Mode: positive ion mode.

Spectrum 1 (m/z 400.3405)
400.3405:100[C23H46NO4+ precursor] 341.2670:22[C20H37O4+ (loss of C3H9N)] 239.2361:6[C16H31O+] 144.1013:4[C7H14NO2+] 297.2970:4 311.2921:1 257.2468:1[C16H33O2+] 95.0851:1[C7H11+] 109.1005:1 340.1602:1 123.1166:1
Annotation: Ion formula C23H46NO4+; adduct and structure open. Class: Fatty Acyls. Elutes at 1119 s.

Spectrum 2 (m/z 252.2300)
252.2315:100[C16H30NO+ precursor] 235.2049:21[C16H27O+ (loss of NH3)] 217.1944:16[C16H25+ (loss of H2O + NH3)] 193.1944:6[C14H25+ (loss of C2H5NO)] 109.1006:2[C8H13+] 121.1005:2[C9H13+] 133.1013:2[C10H13+] 135.1166:2[C10H15+] 147.1168:1 95.0847:1[C7H11+] 137.1321:1[C10H17+] 123.1162:1[C9H15+] 151.1483:1[C11H19+] 191.1790:1[C14H23+ (loss of C2H7NO)] 161.1325:1 119.0857:1[C9H11+] 156.1379:1[C9H18NO+ (loss of C7H12)] 149.1313:1[C11H17+] 142.1220:1[C8H16NO+] 234.2224:1 128.1065:1 175.1478:1
Annotation: Ion formula C16H30NO+; adduct and structure open. Class: Fatty Acyls. Elutes at 1127 s.

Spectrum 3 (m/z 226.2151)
226.2156:100[C14H28NO+ precursor] 191.1788:25[C14H23+ (loss of H2O + NH3)] 209.1892:20[C14H25O+ (loss of NH3)] 135.1163:5 114.0908:4[C6H12NO+] 111.1162:4[C8H15+] 109.1006:3[C8H13+] 128.1065:3[C7H14NO+ (loss of C7H14)] 97.1005:3[C7H13+] 121.1006:3[C9H13+] 100.0751:3[C5H10NO+] 95.0848:3[C7H11+] 156.1378:2[C9H18NO+ (loss of C5H10)] 149.1321:2[C11H17+ (loss of C3H11NO)] 142.1219:2[C8H16NO+ (loss of C6H12)] 125.0956:2[C8H13O+] 170.1533:2[C10H20NO+ (loss of C4H8)] 139.1112:2[C9H15O+ (loss of C5H13N)] 167.1532:2 111.0799:2[C7H11O+] 97.0641:2[C6H9O+] 123.1162:1[C9H15+]
Annotation: Ion formula C14H28NO+; adduct and structure open. Class: Fatty Acyls. Elutes at 1140 s.

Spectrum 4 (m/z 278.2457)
261.2202:100[C18H29O+ (loss of NH3)] 278.2468:92[C18H32NO+ precursor] 243.2099:38[C18H27+ (loss of H2O + NH3)] 123.1163:16[C9H15+] 109.1007:15[C8H13+] 95.0849:14[C7H11+] 163.1476:12[C12H19+] 149.1320:12[C11H17+] 135.1164:10[C10H15+] 137.1321:9[C10H17+] 177.1631:8[C13H21+] 121.1007:7[C9H13+] 173.1318:7 187.1475:6 161.1320:6[C12H17+] 147.1163:5[C11H15+] 233.2256:5[C17H29+ (loss of CH3NO)] 142.1222:4[C8H16NO+] 107.0850:4[C8H11+] 151.1476:4[C11H19+] 128.1065:4[C7H14NO+] 159.1164:4
Annotation: Ion formula C18H32NO+; adduct and structure open. Elutes at 1148 s.

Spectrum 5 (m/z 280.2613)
280.2627:100[C18H34NO+ precursor] 263.2366:49[C18H31O+ (loss of NH3)] 245.2258:41[C18H29+ (loss of H2O + NH3)] 109.1007:10[C8H13+] 95.0849:10[C7H11+] 149.1320:7[C11H17+] 123.1164:7[C9H15+] 97.1006:7[C7H13+] 121.1008:6[C9H13+] 163.1477:6[C12H19+] 161.1321:6 133.1007:6[C10H13+] 165.1633:6[C12H21+] 135.1164:6[C10H15+] 147.1164:6[C11H15+] 175.1476:6 137.1321:5[C10H17+] 179.1788:5[C13H23+] 114.0909:5[C6H12NO+] 151.1477:5[C11H19+] 221.2263:5[C16H29+ (loss of C2H5NO)] 128.1064:4[C7H14NO+]
Annotation: Ion formula C18H34NO+; adduct and structure open. Elutes at 1203 s.

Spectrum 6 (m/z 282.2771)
282.2779:100[C18H36NO+ precursor] 247.2412:29[C18H31+ (loss of H2O + NH3)] 265.2519:26[C18H33O+ (loss of NH3)] 97.1006:10[C7H13+] 135.1164:9[C10H15+] 114.0909:9[C6H12NO+] 111.1164:8[C8H15+] 149.1321:8[C11H17+] 128.1066:7[C7H14NO+] 95.0850:7[C7H11+] 163.1478:6 121.1008:6[C9H13+] 109.1007:6[C8H13+] 142.1223:5[C8H16NO+] 100.0751:5[C5H10NO+] 125.0956:4[C8H13O+] 177.1632:4 111.0801:4[C7H11O+] 156.1379:4[C9H18NO+] 123.1164:4[C9H15+] 139.1115:4[C9H15O+] 170.1535:4[C10H20NO+]
Annotation: Lipid FA 18:1 amide (C18H35NO, [M+H]+), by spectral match. Double-bond position and branching are not determined. (fatty acid amide). Elutes at 1211 s.

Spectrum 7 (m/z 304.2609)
304.2618:100[C20H34NO+ precursor] 287.2360:54[C20H31O+ (loss of NH3)] 269.2258:13[C20H29+ (loss of H2O + NH3)] 163.1478:12[C12H19+] 149.1321:10[C11H17+] 135.1164:9[C10H15+] 121.1008:9[C9H13+] 175.1476:8[C13H19+] 189.1632:8[C14H21+] 161.1321:6[C12H17+] 177.1633:6[C13H21+] 133.1008:4[C10H13+] 203.1788:4[C15H23+] 119.0851:4[C9H11+] 105.0693:4[C8H9+] 147.1165:4[C11H15+] 95.0849:4[C7H11+] 173.1318:3[C13H17+] 109.1008:3[C8H13+] 286.2999:3 199.1478:3 187.1476:3[C14H19+]
Annotation: Ion formula C20H34NO+; adduct and structure open. Class: Fatty Acyls. Elutes at 1239 s.

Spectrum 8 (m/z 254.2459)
254.2471:100[C16H32NO+ precursor] 219.2101:35[C16H27+ (loss of H2O + NH3)] 237.2206:29[C16H29O+ (loss of NH3)] 135.1164:11[C10H15+] 97.1006:10[C7H13+] 149.1321:9 114.0909:9[C6H12NO+] 128.1066:8[C7H14NO+] 163.1478:7 123.1164:6[C9H15+] 121.1008:6[C9H13+] 95.0850:6[C7H11+] 142.1222:5[C8H16NO+] 109.1008:5[C8H13+] 100.0751:5[C5H10NO+] 111.1164:5[C8H15+] 125.0957:4[C8H13O+] 111.0800:4[C7H11O+] 139.1114:4[C9H15O+] 137.1321:4[C10H17+] 156.1379:4[C9H18NO+ (loss of C7H14)] 170.1535:3[C10H20NO+ (loss of C6H12)]
Annotation: Ion C16H32NO+, likely [M+H]+ of C16H31NO; structure open. Class: Fatty Acyls. Elutes at 1241 s.

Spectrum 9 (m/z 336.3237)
336.3233:100[C22H42NO+ precursor] 319.2983:75[C22H39O+ (loss of NH3)] 301.2880:36[C22H37+ (loss of H2O + NH3)] 244.1774:8 95.0848:8[C7H11+] 109.1007:7[C8H13+] 280.1157:7 272.2083:6 121.1011:6[C9H13+] 135.1163:5[C10H15+] 123.1164:5[C9H15+] 97.1006:5[C7H13+] 114.0911:4[C6H12NO+] 175.1474:4[C13H19+] 149.1325:4[C11H17+] 240.2314:4[C15H30NO+ (loss of C7H12)] 142.1215:4[C8H16NO+] 128.1063:4[C7H14NO+] 163.1476:3[C12H19+] 161.1327:3[C12H17+] 198.1841:3[C12H24NO+] 137.1322:3[C10H17+]
Annotation: Ion formula C22H42NO+; adduct and structure open. Elutes at 1261 s.

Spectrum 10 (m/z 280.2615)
280.2626:100[C18H34NO+ precursor] 263.2361:60[C18H31O+ (loss of NH3)] 245.2256:34[C18H29+ (loss of H2O + NH3)] 109.1007:7[C8H13+] 95.0850:5[C7H11+] 165.1633:5[C12H21+] 149.1321:5[C11H17+] 123.1164:5[C9H15+] 163.1478:4[C12H19+] 156.1380:4[C9H18NO+] 142.1223:4[C8H16NO+] 128.1066:4[C7H14NO+] 135.1165:4[C10H15+] 184.1691:4[C11H22NO+ (loss of C7H12)] 170.1535:4[C10H20NO+] 179.1789:4[C13H23+] 151.1478:4[C11H19+] 114.0909:4[C6H12NO+] 175.1477:3 137.1322:3[C10H17+] 198.1848:3[C12H24NO+ (loss of C6H10)] 161.1322:3
Annotation: Ion formula C18H34NO+; adduct and structure open. Class: Fatty Acyls. Elutes at 1265 s.

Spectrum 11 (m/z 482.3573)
104.1064:100[C5H14NO+] 482.3570:37[C24H53NO6P+ precursor] 184.0726:31[C5H15NO4P+] 124.9993:7[C2H6O4P+] 240.0987:3[C8H19NO5P+] 181.0254:3[C5H10O5P+]
Annotation: LPC O-16:0, C24H52NO6P, [M+H]+ (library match). Could also be PC O-16:0. Class: ether lysophosphatidylcholine. Elutes at 1268 s.

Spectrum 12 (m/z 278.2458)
278.2468:100[C18H32NO+ precursor] 261.2203:66[C18H29O+ (loss of NH3)] 243.2100:30[C18H27+ (loss of H2O + NH3)] 123.1164:8[C9H15+] 95.0849:8[C7H11+] 163.1477:7[C12H19+] 109.1007:7[C8H13+] 149.1320:7[C11H17+] 177.1632:6[C13H21+] 137.1320:6[C10H17+] 135.1163:5[C10H15+] 173.1318:4 233.2254:4[C17H29+ (loss of CH3NO)] 121.1007:4[C9H13+] 219.2099:4[C16H27+ (loss of C2H5NO)] 151.1477:4[C11H19+] 187.1474:3 147.1163:3[C11H15+] 161.1320:3[C12H17+] 128.1066:2 107.0851:2 159.1162:2
Annotation: Ion formula C18H32NO+; adduct and structure open. Elutes at 1276 s.

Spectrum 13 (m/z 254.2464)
254.2473:100[C16H32NO+ precursor] 219.2103:36[C16H27+ (loss of H2O + NH3)] 237.2208:29[C16H29O+ (loss of NH3)] 135.1166:10[C10H15+] 97.1007:9[C7H13+] 149.1322:9 114.0910:9[C6H12NO+] 128.1067:8[C7H14NO+] 163.1479:7 121.1009:6[C9H13+] 109.1008:6[C8H13+] 95.0851:5[C7H11+] 123.1165:5[C9H15+] 142.1224:5[C8H16NO+] 100.0752:5[C5H10NO+] 111.1164:5[C8H15+] 111.0801:4[C7H11O+] 156.1380:4[C9H18NO+ (loss of C7H14)] 125.0957:4[C8H13O+] 137.1322:4[C10H17+] 139.1116:4[C9H15O+] 170.1536:3[C10H20NO+ (loss of C6H12)]
Annotation: Ion C16H32NO+, likely [M+H]+ of C16H31NO; structure open. Class: Fatty Acyls. Elutes at 1309 s.

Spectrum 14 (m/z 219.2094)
219.2098:100[C16H27+ precursor] 135.1163:10[C10H15+ (loss of C6H12)] 121.1007:9[C9H13+ (loss of C7H14)] 149.1320:9[C11H17+ (loss of C5H10)] 107.0850:7[C8H11+] 163.1476:7[C12H19+ (loss of C4H8)] 93.0692:4[C7H9+] 177.1630:3[C13H21+ (loss of C3H6)] 95.0849:2[C7H11+] 109.1008:2[C8H13+] 137.1320:2[C10H17+ (loss of C6H10)] 123.1166:1[C9H15+ (loss of C7H12)] 141.0002:1 162.1276:1 151.1480:1[C11H19+ (loss of C5H8)] 191.1785:1[C14H23+ (loss of C2H4)] 201.1273:1
Annotation: Ion formula C16H27+; adduct and structure open. Elutes at 1315 s.

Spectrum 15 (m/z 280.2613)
280.2628:100[C18H34NO+ precursor] 263.2361:90[C18H31O+ (loss of NH3)] 245.2256:58[C18H29+ (loss of H2O + NH3)] 95.0850:14[C7H11+] 109.1008:14[C8H13+] 123.1164:11[C9H15+] 149.1322:10[C11H17+] 165.1633:10[C12H21+] 163.1478:9[C12H19+] 135.1165:8[C10H15+] 128.1066:8[C7H14NO+] 137.1322:8[C10H17+] 161.1321:8 114.0909:8[C6H12NO+] 151.1478:8[C11H19+] 179.1790:8[C13H23+] 175.1478:7 142.1223:7[C8H16NO+] 121.1008:7[C9H13+] 97.1006:7[C7H13+] 147.1165:7[C11H15+] 184.1692:7[C11H22NO+ (loss of C7H12)]
Annotation: Ion formula C18H34NO+; adduct and structure open. Class: Fatty Acyls. Elutes at 1326 s.

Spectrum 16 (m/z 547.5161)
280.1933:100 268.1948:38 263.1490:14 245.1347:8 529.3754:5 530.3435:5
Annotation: Not annotated. Elutes at 1329 s.

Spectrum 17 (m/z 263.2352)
263.2359:100[C18H31O+ precursor] 245.2256:20[C18H29+ (loss of H2O)] 109.1007:11[C8H13+] 95.0850:11[C7H11+] 123.1164:7[C9H15+] 137.1321:4[C10H17+] 121.1008:4[C9H13+] 149.1321:4[C11H17+] 163.1477:3[C12H19+] 161.1321:3[C12H17+] 165.1633:3[C12H21+ (loss of C6H10O)] 151.1477:3[C11H19+] 135.1165:3[C10H15+] 147.1165:3[C11H15+] 175.1477:3[C13H19+ (loss of C5H12O)] 133.1007:3[C10H13+] 189.1631:2[C14H21+ (loss of C4H10O)] 107.0851:2[C8H11+] 119.0851:2[C9H11+] 179.1789:1[C13H23+ (loss of C5H8O)] 93.0694:1[C7H9+] 113.0956:1[C7H13O+]
Annotation: Ion formula C18H31O+; adduct and structure open. Class: Fatty Acyls. Elutes at 1347 s.

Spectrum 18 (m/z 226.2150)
226.2159:100[C14H28NO+ precursor] 191.1790:24[C14H23+ (loss of H2O + NH3)] 209.1896:23[C14H25O+ (loss of NH3)] 135.1165:5 114.0909:5[C6H12NO+] 128.1066:4[C7H14NO+ (loss of C7H14)] 111.1164:4[C8H15+] 109.1007:3[C8H13+] 121.1006:3[C9H13+] 95.0849:3[C7H11+] 97.1007:3[C7H13+] 142.1222:3[C8H16NO+ (loss of C6H12)] 149.1322:3[C11H17+ (loss of C3H11NO)] 100.0752:3[C5H10NO+] 156.1380:2[C9H18NO+ (loss of C5H10)] 167.1536:2 139.1114:2[C9H15O+ (loss of C5H13N)] 111.0802:2[C7H11O+] 125.0957:2[C8H13O+] 170.1535:2[C10H20NO+ (loss of C4H8)] 123.1165:1[C9H15+] 97.0643:1[C6H9O+]
Annotation: Ion formula C14H28NO+; adduct and structure open. Class: Fatty Acyls. Elutes at 1361 s.

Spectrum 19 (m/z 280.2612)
280.2627:100[C18H34NO+ precursor] 263.2360:86[C18H31O+ (loss of NH3)] 245.2255:73[C18H29+ (loss of H2O + NH3)] 109.1007:14[C8H13+] 95.0849:14[C7H11+] 123.1164:11[C9H15+] 179.1788:10[C13H23+] 133.1007:10[C10H13+] 165.1633:9[C12H21+] 121.1008:9[C9H13+] 149.1321:9[C11H17+] 161.1321:9 147.1164:9[C11H15+] 163.1477:8[C12H19+] 135.1164:8[C10H15+] 114.0909:7[C6H12NO+] 175.1476:7 97.1006:6[C7H13+] 151.1477:6[C11H19+] 221.2258:6[C16H29+ (loss of C2H5NO)] 128.1066:6[C7H14NO+] 137.1322:6[C10H17+]
Annotation: Ion formula C18H34NO+; adduct and structure open. Elutes at 1390 s.

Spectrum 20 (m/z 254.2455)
254.2470:100[C16H32NO+ precursor] 219.2101:26[C16H27+ (loss of H2O + NH3)] 237.2206:25[C16H29O+ (loss of NH3)] 135.1164:5[C10H15+] 149.1321:5 114.0909:5[C6H12NO+] 97.1006:5[C7H13+] 128.1066:4[C7H14NO+] 163.1478:4 123.1164:3[C9H15+] 142.1223:3[C8H16NO+] 121.1008:3[C9H13+] 109.1007:3[C8H13+] 95.0850:3[C7H11+] 156.1380:3[C9H18NO+ (loss of C7H14)] 100.0751:3[C5H10NO+] 111.0800:3[C7H11O+] 137.1322:3[C10H17+] 111.1163:2[C8H15+] 170.1535:2[C10H20NO+ (loss of C6H12)] 184.1690:2[C11H22NO+ (loss of C5H10)] 198.1848:2[C12H24NO+ (loss of C4H8)]
Annotation: Ion C16H32NO+, likely [M+H]+ of C16H31NO; structure open. Class: Fatty Acyls. Elutes at 1403 s.

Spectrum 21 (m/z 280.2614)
280.2627:100[C18H34NO+ precursor] 263.2361:44[C18H31O+ (loss of NH3)] 245.2256:29[C18H29+ (loss of H2O + NH3)] 109.1008:5[C8H13+] 95.0850:4[C7H11+] 165.1633:4[C12H21+] 179.1790:4[C13H23+] 123.1164:4[C9H15+] 149.1321:3[C11H17+] 151.1479:3[C11H19+] 147.1165:3[C11H15+] 128.1066:3[C7H14NO+] 163.1478:3[C12H19+] 135.1165:3[C10H15+] 161.1321:3 114.0910:3[C6H12NO+] 175.1477:2 142.1224:2[C8H16NO+] 121.1009:2[C9H13+] 184.1692:2[C11H22NO+ (loss of C7H12)] 137.1321:2[C10H17+] 133.1008:2[C10H13+]
Annotation: Ion formula C18H34NO+; adduct and structure open. Class: Fatty Acyls. Elutes at 1452 s.

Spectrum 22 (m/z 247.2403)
247.2411:100[C18H31+ precursor] 135.1164:16[C10H15+] 149.1321:14[C11H17+ (loss of C7H14)] 121.1008:10[C9H13+] 163.1478:9[C12H19+ (loss of C6H12)] 177.1632:6[C13H21+ (loss of C5H10)] 191.1790:5[C14H23+ (loss of C4H8)] 95.0850:4[C7H11+] 107.0851:4[C8H11+] 109.1007:4[C8H13+] 165.1633:3[C12H21+ (loss of C6H10)] 93.0693:2[C7H9+] 205.1945:2[C15H25+ (loss of C3H6)] 123.1164:2[C9H15+] 151.1478:2[C11H19+ (loss of C7H12)] 137.1322:2[C10H17+] 97.1006:1[C7H13+] 179.1789:1[C13H23+ (loss of C5H8)] 219.2104:1
Annotation: Ion formula C18H31+; adduct and structure open. Elutes at 1462 s.

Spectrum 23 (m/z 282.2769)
282.2779:100[C18H36NO+ precursor] 247.2411:35[C18H31+ (loss of H2O + NH3)] 265.2517:32[C18H33O+ (loss of NH3)] 97.1005:13[C7H13+] 135.1163:12[C10H15+] 149.1320:11[C11H17+] 114.0908:10[C6H12NO+] 111.1163:9[C8H15+] 128.1065:9[C7H14NO+] 121.1007:7[C9H13+] 95.0849:7[C7H11+] 109.1007:7[C8H13+] 163.1476:7 142.1221:7[C8H16NO+] 100.0751:5[C5H10NO+] 156.1378:5[C9H18NO+] 177.1631:5 139.1113:5[C9H15O+] 170.1533:4[C10H20NO+] 123.1163:4[C9H15+] 111.0800:4[C7H11O+] 125.0956:4[C8H13O+]
Annotation: FA 18:1 amide, C18H35NO, [M+H]+ (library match). The chain is known only by its carbons and double bonds. Class: fatty acid amide. Elutes at 1468 s.

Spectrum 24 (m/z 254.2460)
254.2470:100[C16H32NO+ precursor] 219.2100:26[C16H27+ (loss of H2O + NH3)] 237.2205:24[C16H29O+ (loss of NH3)] 135.1164:6[C10H15+] 149.1320:5 114.0909:5[C6H12NO+] 97.1006:5[C7H13+] 128.1066:4[C7H14NO+] 163.1477:4 123.1164:4[C9H15+] 142.1222:3[C8H16NO+] 95.0849:3[C7H11+] 109.1007:3[C8H13+] 121.1007:3[C9H13+] 156.1379:3[C9H18NO+ (loss of C7H14)] 137.1321:3[C10H17+] 100.0751:3[C5H10NO+] 111.1163:3[C8H15+] 170.1535:3[C10H20NO+ (loss of C6H12)] 184.1691:2[C11H22NO+ (loss of C5H10)] 125.0956:2[C8H13O+] 139.1114:2[C9H15O+]
Annotation: Ion C16H32NO+, likely [M+H]+ of C16H31NO; structure open. Class: Fatty Acyls. Elutes at 1472 s.

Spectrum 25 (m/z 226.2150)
226.2157:100[C14H28NO+ precursor] 191.1789:25[C14H23+ (loss of H2O + NH3)] 209.1895:22[C14H25O+ (loss of NH3)] 135.1164:5 114.0909:4[C6H12NO+] 128.1066:4[C7H14NO+ (loss of C7H14)] 111.1163:4[C8H15+] 109.1007:3[C8H13+] 121.1007:3[C9H13+] 142.1223:3[C8H16NO+ (loss of C6H12)] 97.1006:3[C7H13+] 95.0849:3[C7H11+] 156.1379:2[C9H18NO+ (loss of C5H10)] 100.0751:2[C5H10NO+] 149.1321:2[C11H17+ (loss of C3H11NO)] 125.0956:2[C8H13O+] 111.0800:2[C7H11O+] 170.1534:2[C10H20NO+ (loss of C4H8)] 139.1114:2[C9H15O+ (loss of C5H13N)] 153.1270:2[C10H17O+ (loss of C4H11N)] 123.1164:1[C9H15+] 97.0642:1[C6H9O+]
Annotation: Ion formula C14H28NO+; adduct and structure open. Class: Fatty Acyls. Elutes at 1475 s.

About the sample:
Species: Homo sapiens
MS platform: LTQ Orbitrap Velos
Sample metadata: method: lipidomics, positive mode; material: Calu-3 2B4 cells; treatment: MERS-CoV delta35 mutant infection; time: 12 hours
Title: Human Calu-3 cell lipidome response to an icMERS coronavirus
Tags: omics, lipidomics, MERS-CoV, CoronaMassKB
